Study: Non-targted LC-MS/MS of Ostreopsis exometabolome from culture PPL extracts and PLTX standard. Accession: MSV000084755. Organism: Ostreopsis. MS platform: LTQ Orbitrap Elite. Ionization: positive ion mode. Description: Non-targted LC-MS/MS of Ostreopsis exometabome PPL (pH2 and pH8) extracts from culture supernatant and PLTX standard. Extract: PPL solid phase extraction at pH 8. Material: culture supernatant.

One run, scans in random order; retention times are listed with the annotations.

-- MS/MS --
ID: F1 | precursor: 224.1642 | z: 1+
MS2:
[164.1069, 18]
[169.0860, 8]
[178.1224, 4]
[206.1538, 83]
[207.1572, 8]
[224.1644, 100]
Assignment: Ion C13H22NO2+, likely [M+H]+ of C13H21NO2; structure open. Confidence 0.83. It comes off at 10.4 min.
Annotated peaks: 164.1069: C10H14NO+ (loss of C3H8O) | 178.1224: C11H16NO+ (loss of C2H6O) | 206.1538: C13H20NO+ (loss of H2O) | 224.1644: C13H22NO2+ (precursor)

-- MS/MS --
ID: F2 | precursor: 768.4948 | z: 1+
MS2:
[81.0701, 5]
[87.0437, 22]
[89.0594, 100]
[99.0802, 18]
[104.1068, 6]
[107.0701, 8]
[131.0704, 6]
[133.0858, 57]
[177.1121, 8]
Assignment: Ion C34H74NO17+, likely [M+NH4]+ of C34H70O17; structure open. Confidence 0.90. It comes off at 9.5 min.
Chance of each structure for C34H70O17 [M+NH4]+: CCC(CO)(COCCOCCOCCOCCOCCOCCOCCO)COCCOCCOCCOCCOCCOCCOCCO (in silico) 7% | CCC(COCCOCCOCCOCCO)(COCCOCCOCCOCCOCCO)COCCOCCOCCOCCOCCO (in silico) 4% | something else 89%
Annotated peaks: 81.0701: C6H9+ | 87.0437: C4H7O2+ | 89.0594: C4H9O2+ | 99.0802: C6H11O+ | 107.0701: C4H11O3+ | 131.0704: C6H11O3+ | 133.0858: C6H13O3+ | 177.1121: C8H17O4+

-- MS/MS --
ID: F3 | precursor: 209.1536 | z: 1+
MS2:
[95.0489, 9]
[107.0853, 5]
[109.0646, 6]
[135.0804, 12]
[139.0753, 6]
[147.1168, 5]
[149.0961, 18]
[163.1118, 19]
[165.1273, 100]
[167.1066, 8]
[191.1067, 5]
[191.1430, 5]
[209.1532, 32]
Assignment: The ion is C13H21O2+. Confidence 0.99. It comes off at 9.6 min.
Annotated peaks: 95.0489: C6H7O+ (loss of C7H14O) | 107.0853: C8H11+ (loss of C5H10O2) | 109.0646: C7H9O+ (loss of C6H12O) | 135.0804: C9H11O+ (loss of C4H10O) | 139.0753: C8H11O2+ (loss of C5H10) | 147.1168: C11H15+ (loss of C2H6O2) | 149.0961: C10H13O+ (loss of C3H8O) | 163.1118: C11H15O+ (loss of C2H6O) | 165.1273: C11H17O+ (loss of C2H4O) | 167.1066: C10H15O2+ (loss of C3H6) | 191.1430: C13H19O+ (loss of H2O) | 209.1532: C13H21O2+ (precursor)

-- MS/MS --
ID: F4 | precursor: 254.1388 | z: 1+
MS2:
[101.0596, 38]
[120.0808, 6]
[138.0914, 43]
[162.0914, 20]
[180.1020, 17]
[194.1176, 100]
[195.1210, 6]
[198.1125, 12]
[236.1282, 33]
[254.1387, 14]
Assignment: Ion C13H20NO4+, likely [M+H]+ of C13H19NO4; structure open. Confidence 0.99. It comes off at 9.1 min.
Annotated peaks: 101.0596: C5H9O2+ (loss of C8H11NO2) | 120.0808: C8H10N+ (loss of C5H10O4) | 138.0914: C8H12NO+ (loss of C5H8O3) | 162.0914: C10H12NO+ (loss of C3H8O3) | 180.1020: C10H14NO2+ (loss of C3H6O2) | 194.1176: C11H16NO2+ (loss of C2H4O2) | 198.1125: C10H16NO3+ (loss of C3H4O) | 236.1282: C13H18NO3+ (loss of H2O) | 254.1387: C13H20NO4+ (precursor)

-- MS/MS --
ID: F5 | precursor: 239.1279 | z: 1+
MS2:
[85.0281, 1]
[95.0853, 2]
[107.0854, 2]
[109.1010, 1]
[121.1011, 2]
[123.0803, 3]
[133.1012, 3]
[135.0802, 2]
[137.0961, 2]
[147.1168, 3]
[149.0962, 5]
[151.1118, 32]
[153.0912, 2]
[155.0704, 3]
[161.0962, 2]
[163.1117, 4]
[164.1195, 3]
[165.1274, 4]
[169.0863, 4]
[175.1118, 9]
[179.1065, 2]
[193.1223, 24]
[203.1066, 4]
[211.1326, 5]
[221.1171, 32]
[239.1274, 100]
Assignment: Ion C13H19O4+, likely [M+H]+ of C13H18O4; structure open. Confidence 0.89. It comes off at 9.4 min.
Chance of each structure for C13H18O4 [M+H]+: CC12C=CC3(OO1)C(C)(C)CCC(=O)C3(C)O2 12% | CC1=CC(=O)CC(C)(C)C12CCC(C(=O)O)O2 (in silico) 5% | something else 83%
Annotated peaks: 85.0281: C4H5O2+ (loss of C9H14O2) | 95.0853: C7H11+ (loss of C6H8O4) | 107.0854: C8H11+ (loss of C5H8O4) | 109.1010: C8H13+ (loss of C5H6O4) | 121.1011: C9H13+ (loss of C4H6O4) | 123.0803: C8H11O+ (loss of C5H8O3) | 133.1012: C10H13+ (loss of C3H6O4) | 135.0802: C9H11O+ (loss of C4H8O3) | 137.0961: C9H13O+ (loss of C4H6O3) | 147.1168: C11H15+ (loss of C2H4O4) | 149.0962: C10H13O+ (loss of C3H6O3) | 151.1118: C10H15O+ (loss of C3H4O3) | 153.0912: C9H13O2+ (loss of C4H6O2) | 155.0704: C8H11O3+ (loss of C5H8O) | 161.0962: C11H13O+ (loss of C2H6O3) | 163.1117: C11H15O+ (loss of C2H4O3) | 165.1274: C11H17O+ (loss of C2H2O3) | 169.0863: C9H13O3+ (loss of C4H6O) | 175.1118: C12H15O+ (loss of CH2O2 + H2O) | 179.1065: C11H15O2+ (loss of C2H4O2) | 193.1223: C12H17O2+ (loss of CH2O2) | 203.1066: C13H15O2+ (loss of 2 H2O) | 211.1326: C12H19O3+ (loss of CO) | 221.1171: C13H17O3+ (loss of H2O) | 239.1274: C13H19O4+ (precursor)

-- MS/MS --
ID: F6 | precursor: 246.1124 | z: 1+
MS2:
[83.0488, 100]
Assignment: The ion is C14H16NO3+. Confidence 1.00. It comes off at 10.1 min.
Annotated peaks: 83.0488: C5H7O+ (loss of C9H9NO2)

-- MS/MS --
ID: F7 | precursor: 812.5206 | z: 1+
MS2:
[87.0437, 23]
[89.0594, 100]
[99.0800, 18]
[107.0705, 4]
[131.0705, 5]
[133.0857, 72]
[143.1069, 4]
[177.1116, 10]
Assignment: Ion C36H78NO18+, likely [M+NH4]+ of C36H74O18; structure open. Likely class: Organooxygen compounds. Confidence 0.91. It comes off at 9.8 min.
Chance of each structure for C36H74O18 [M+NH4]+: CCC(COCCOCCOCCOCCOCCO)(COCCOCCOCCOCCOCCO)COCCOCCOCCOCCOCCO 30% | CCC(COCCOCCOCCOCCO)(COCCOCCOCCOCCO)COCCOCCOCCOCCOCCOCCOCCO (in silico) 5% | CCC(CO)(COCCOCCOCCOCCOCCOCCOCCO)COCCOCCOCCOCCOCCOCCOCCOCCO (in silico) 4% | something else 61%
Annotated peaks: 87.0437: C4H7O2+ | 89.0594: C4H9O2+ | 99.0800: C6H11O+ | 107.0705: C4H11O3+ | 131.0705: C6H11O3+ | 133.0857: C6H13O3+ | 143.1069: C8H15O2+ | 177.1116: C8H17O4+

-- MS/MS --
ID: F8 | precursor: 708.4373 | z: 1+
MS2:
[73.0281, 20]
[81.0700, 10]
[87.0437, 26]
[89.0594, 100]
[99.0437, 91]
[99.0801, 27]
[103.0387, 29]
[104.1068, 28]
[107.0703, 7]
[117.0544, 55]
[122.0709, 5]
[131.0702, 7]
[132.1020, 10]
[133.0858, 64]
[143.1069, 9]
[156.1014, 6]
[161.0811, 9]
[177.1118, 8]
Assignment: The ion is C31H66NO16+. Confidence 0.96. It comes off at 9.7 min.
Annotated peaks: 73.0281: C3H5O2+ | 81.0700: C6H9+ | 87.0437: C4H7O2+ | 89.0594: C4H9O2+ | 99.0437: C5H7O2+ | 99.0801: C6H11O+ | 103.0387: C4H7O3+ | 107.0703: C4H11O3+ | 117.0544: C5H9O3+ | 131.0702: C6H11O3+ | 133.0858: C6H13O3+ | 143.1069: C8H15O2+ | 156.1014: C8H14NO2+ | 161.0811: C7H13O4+ | 177.1118: C8H17O4+

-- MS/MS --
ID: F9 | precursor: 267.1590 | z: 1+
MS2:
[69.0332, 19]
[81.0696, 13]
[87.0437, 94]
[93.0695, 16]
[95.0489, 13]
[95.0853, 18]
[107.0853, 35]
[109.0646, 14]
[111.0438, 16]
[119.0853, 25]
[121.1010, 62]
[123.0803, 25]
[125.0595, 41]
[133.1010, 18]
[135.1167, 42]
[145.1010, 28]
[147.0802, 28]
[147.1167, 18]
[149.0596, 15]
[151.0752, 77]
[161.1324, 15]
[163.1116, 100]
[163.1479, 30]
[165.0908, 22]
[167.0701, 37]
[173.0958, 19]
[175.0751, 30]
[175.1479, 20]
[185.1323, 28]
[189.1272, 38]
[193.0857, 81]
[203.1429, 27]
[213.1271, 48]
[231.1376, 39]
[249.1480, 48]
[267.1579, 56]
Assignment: The ion is C15H23O4+. Confidence 1.00. It comes off at 10.4 min.
Annotated peaks: 69.0332: C4H5O+ (loss of C11H18O3) | 81.0696: C6H9+ (loss of C9H14O4) | 87.0437: C4H7O2+ (loss of C11H16O2) | 93.0695: C7H9+ (loss of C8H14O4) | 95.0489: C6H7O+ (loss of C9H16O3) | 95.0853: C7H11+ (loss of C8H12O4) | 107.0853: C8H11+ (loss of C7H12O4) | 109.0646: C7H9O+ (loss of C8H14O3) | 111.0438: C6H7O2+ (loss of C9H16O2) | 119.0853: C9H11+ (loss of C6H12O4) | 121.1010: C9H13+ (loss of C6H10O4) | 123.0803: C8H11O+ (loss of C7H12O3) | 125.0595: C7H9O2+ (loss of C8H14O2) | 133.1010: C10H13+ (loss of C5H10O4) | 135.1167: C10H15+ (loss of C5H8O4) | 145.1010: C11H13+ (loss of C4H10O4) | 147.0802: C10H11O+ (loss of C5H12O3) | 147.1167: C11H15+ (loss of C4H8O4) | 149.0596: C9H9O2+ (loss of C6H14O2) | 151.0752: C9H11O2+ (loss of C6H12O2) | 161.1324: C12H17+ (loss of C3H6O4) | 163.1116: C11H15O+ (loss of C4H8O3) | 163.1479: C12H19+ (loss of C3H4O4) | 165.0908: C10H13O2+ (loss of C5H10O2) | 167.0701: C9H11O3+ (loss of C6H12O) | 173.0958: C12H13O+ (loss of C3H10O3) | 175.1479: C13H19+ (loss of C2H4O4) | 185.1323: C14H17+ (loss of CH6O4) | 189.1272: C13H17O+ (loss of C2H6O3) | 193.0857: C11H13O3+ (loss of C4H10O) | 203.1429: C14H19O+ (loss of CH2O2 + H2O) | 213.1271: C15H17O+ (loss of 3 H2O) | 231.1376: C15H19O2+ (loss of 2 H2O) | 249.1480: C15H21O3+ (loss of H2O) | 267.1579: C15H23O4+ (precursor)

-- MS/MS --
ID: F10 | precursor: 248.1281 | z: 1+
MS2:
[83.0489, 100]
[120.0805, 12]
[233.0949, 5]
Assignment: Ion C14H18NO3+, likely [M+H]+ of C14H17NO3; structure open. Confidence 0.98. It comes off at 10.4 min.
Chance of each structure for C14H17NO3 [M+H]+: 2-(3-methylbut-2-enoylamino)-3-phenylpropanoic acid, CC(C)=CC(=O)NC(Cc1ccccc1)C(=O)O 35% | CC=C(C)C(=O)NC(Cc1ccccc1)C(=O)O (in silico) 7% | something else 58%
Annotated peaks: 83.0489: C5H7O+ (loss of C9H11NO2) | 120.0805: C8H10N+ (loss of C6H8O3)

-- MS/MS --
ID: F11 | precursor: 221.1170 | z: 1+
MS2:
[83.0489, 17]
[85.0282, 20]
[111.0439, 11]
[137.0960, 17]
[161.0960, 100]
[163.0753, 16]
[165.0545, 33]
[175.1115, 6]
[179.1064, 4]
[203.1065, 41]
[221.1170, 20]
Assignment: The ion is C13H17O3+. Confidence 1.00. It comes off at 9.8 min.
Annotated peaks: 83.0489: C5H7O+ (loss of C8H10O2) | 85.0282: C4H5O2+ (loss of C9H12O) | 111.0439: C6H7O2+ (loss of C7H10O) | 137.0960: C9H13O+ (loss of C4H4O2) | 161.0960: C11H13O+ (loss of C2H4O2) | 163.0753: C10H11O2+ (loss of C3H6O) | 165.0545: C9H9O3+ (loss of C4H8) | 175.1115: C12H15O+ (loss of CH2O2) | 179.1064: C11H15O2+ (loss of C2H2O) | 203.1065: C13H15O2+ (loss of H2O) | 221.1170: C13H17O3+ (precursor)

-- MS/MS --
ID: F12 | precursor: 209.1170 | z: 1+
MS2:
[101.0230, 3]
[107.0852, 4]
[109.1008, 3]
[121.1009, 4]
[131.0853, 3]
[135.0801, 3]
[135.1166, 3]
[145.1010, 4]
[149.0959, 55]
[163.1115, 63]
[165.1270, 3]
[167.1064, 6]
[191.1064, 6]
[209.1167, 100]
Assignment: Ion C12H17O3+, likely [M+H]+ of C12H16O3; structure open. Confidence 0.91. It comes off at 10.0 min.
Annotated peaks: 101.0230: C4H5O3+ (loss of C8H12) | 107.0852: C8H11+ (loss of C4H6O3) | 109.1008: C8H13+ (loss of C4H4O3) | 121.1009: C9H13+ (loss of C3H4O3) | 131.0853: C10H11+ (loss of C2H6O3) | 135.0801: C9H11O+ (loss of C3H6O2) | 135.1166: C10H15+ (loss of C2H2O3) | 145.1010: C11H13+ (loss of CH2O2 + H2O) | 149.0959: C10H13O+ (loss of C2H4O2) | 163.1115: C11H15O+ (loss of CH2O2) | 165.1270: C11H17O+ (loss of CO2) | 167.1064: C10H15O2+ (loss of C2H2O) | 191.1064: C12H15O2+ (loss of H2O) | 209.1167: C12H17O3+ (precursor)

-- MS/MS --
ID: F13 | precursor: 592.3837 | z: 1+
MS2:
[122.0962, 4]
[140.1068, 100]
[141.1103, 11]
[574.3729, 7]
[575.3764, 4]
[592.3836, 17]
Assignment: The ion is C33H54NO8+. Confidence 0.91. It comes off at 10.0 min.
Annotated peaks: 122.0962: C8H12N+ | 140.1068: C8H14NO+ | 574.3729: C33H52NO7+ (loss of H2O) | 592.3836: C33H54NO8+ (precursor)

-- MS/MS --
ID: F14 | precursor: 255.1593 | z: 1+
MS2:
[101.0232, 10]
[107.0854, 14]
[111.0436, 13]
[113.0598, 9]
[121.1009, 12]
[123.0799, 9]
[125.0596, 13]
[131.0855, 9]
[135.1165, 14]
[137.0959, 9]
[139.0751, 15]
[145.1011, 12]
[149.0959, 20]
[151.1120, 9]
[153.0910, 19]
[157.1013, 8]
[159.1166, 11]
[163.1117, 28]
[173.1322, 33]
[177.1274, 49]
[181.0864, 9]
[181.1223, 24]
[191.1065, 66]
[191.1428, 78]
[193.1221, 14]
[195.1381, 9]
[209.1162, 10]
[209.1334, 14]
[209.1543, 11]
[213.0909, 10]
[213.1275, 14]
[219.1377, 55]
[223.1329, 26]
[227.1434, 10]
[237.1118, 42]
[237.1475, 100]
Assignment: The ion is C14H23O4+. Confidence 0.92. It comes off at 8.9 min.
Annotated peaks: 101.0232: C4H5O3+ (loss of C10H18O) | 107.0854: C8H11+ (loss of C6H12O4) | 111.0436: C6H7O2+ (loss of C8H16O2) | 113.0598: C6H9O2+ (loss of C8H14O2) | 121.1009: C9H13+ (loss of C5H10O4) | 123.0799: C8H11O+ (loss of C6H12O3) | 125.0596: C7H9O2+ (loss of C7H14O2) | 131.0855: C10H11+ (loss of C4H12O4) | 135.1165: C10H15+ (loss of C4H8O4) | 137.0959: C9H13O+ (loss of C5H10O3) | 139.0751: C8H11O2+ (loss of C6H12O2) | 145.1011: C11H13+ (loss of C3H10O4) | 149.0959: C10H13O+ (loss of C4H10O3) | 151.1120: C10H15O+ (loss of C4H8O3) | 153.0910: C9H13O2+ (loss of C5H10O2) | 157.1013: C12H13+ (loss of C2H10O4) | 159.1166: C12H15+ (loss of C2H8O4) | 163.1117: C11H15O+ (loss of C3H8O3) | 173.1322: C13H17+ (loss of CH6O4) | 177.1274: C12H17O+ (loss of C2H6O3) | 181.0864: C10H13O3+ (loss of C4H10O) | 181.1223: C11H17O2+ (loss of C3H6O2) | 191.1065: C12H15O2+ (loss of C2H8O2) | 191.1428: C13H19O+ (loss of CH2O2 + H2O) | 193.1221: C12H17O2+ (loss of C2H6O2) | 195.1381: C12H19O2+ (loss of C2H4O2) | 209.1162: C12H17O3+ (loss of C2H6O) | 209.1543: C13H21O2+ (loss of CH2O2) | 219.1377: C14H19O2+ (loss of 2 H2O) | 223.1329: C13H19O3+ (loss of CH4O) | 237.1475: C14H21O3+ (loss of H2O)

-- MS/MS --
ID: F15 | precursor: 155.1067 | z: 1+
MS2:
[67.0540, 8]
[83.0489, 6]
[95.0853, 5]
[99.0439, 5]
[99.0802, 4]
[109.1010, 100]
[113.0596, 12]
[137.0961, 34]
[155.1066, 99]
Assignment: Ion C9H15O2+, likely [M+H]+ of C9H14O2; structure open. Confidence 0.96. It comes off at 10.5 min.
Chance of each structure for C9H14O2 [M+H]+: 2-nonen-4-olide, CCCCCC1C=CC(=O)O1 43% | 2-butan-2-yl-2,3-dihydropyran-6-one, CCC(C)C1CC=CC(=O)O1 5% | 2-butyl-3-methyl-2H-furan-5-one, CCCCC1OC(=O)C=C1C 3% | something else 49%
Annotated peaks: 67.0540: C5H7+ (loss of C4H8O2) | 83.0489: C5H7O+ (loss of C4H8O) | 95.0853: C7H11+ (loss of C2H4O2) | 99.0439: C5H7O2+ (loss of C4H8) | 99.0802: C6H11O+ (loss of C3H4O) | 109.1010: C8H13+ (loss of CH2O2) | 113.0596: C6H9O2+ (loss of C3H6) | 137.0961: C9H13O+ (loss of H2O) | 155.1066: C9H15O2+ (precursor)

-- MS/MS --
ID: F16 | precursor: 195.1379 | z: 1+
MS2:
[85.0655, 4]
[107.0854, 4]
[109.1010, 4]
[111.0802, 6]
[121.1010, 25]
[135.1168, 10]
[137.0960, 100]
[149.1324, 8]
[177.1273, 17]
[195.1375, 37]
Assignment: The ion is C12H19O2+. Confidence 1.00. It comes off at 10.0 min.
Annotated peaks: 85.0655: C5H9O+ (loss of C7H10O) | 107.0854: C8H11+ (loss of C4H8O2) | 109.1010: C8H13+ (loss of C4H6O2) | 111.0802: C7H11O+ (loss of C5H8O) | 121.1010: C9H13+ (loss of C3H6O2) | 135.1168: C10H15+ (loss of C2H4O2) | 137.0960: C9H13O+ (loss of C3H6O) | 149.1324: C11H17+ (loss of CH2O2) | 177.1273: C12H17O+ (loss of H2O) | 195.1375: C12H19O2+ (precursor)
